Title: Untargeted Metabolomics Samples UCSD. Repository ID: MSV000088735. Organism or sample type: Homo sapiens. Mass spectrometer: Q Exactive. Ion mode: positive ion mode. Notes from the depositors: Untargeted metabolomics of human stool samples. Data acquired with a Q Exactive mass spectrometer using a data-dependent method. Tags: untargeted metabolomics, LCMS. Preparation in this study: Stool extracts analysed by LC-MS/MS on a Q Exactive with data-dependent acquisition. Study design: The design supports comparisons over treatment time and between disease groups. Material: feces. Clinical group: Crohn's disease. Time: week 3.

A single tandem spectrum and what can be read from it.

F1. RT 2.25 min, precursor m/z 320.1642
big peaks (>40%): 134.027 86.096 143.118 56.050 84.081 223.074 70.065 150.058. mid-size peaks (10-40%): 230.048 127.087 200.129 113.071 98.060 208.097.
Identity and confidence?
Likely formula C13H25N3O4S ([M+H]+, ion C13H26N3O4S+). (p = 0.97).
Assigned peaks: 56.050 C3H6N+ | 70.065 C4H8N+ | 84.081 C5H10N+ | 86.096 C5H12N+ | 98.060 C5H8NO+ | 113.071 C5H9N2O+ | 127.087 C6H11N2O+ (C7H15NO3S lost) | 134.027 C4H8NO2S+ (C9H18N2O2 lost) | 143.118 C7H15N2O+ (C6H11NO3S lost) | 150.058 C5H12NO2S+ (C8H14N2O2 lost) | 200.129 C10H18NO3+ (C3H8N2OS lost) | 208.097 C11H14NO3+ (C2H12N2OS lost) | 223.074 C7H15N2O4S+ (C6H11N lost)
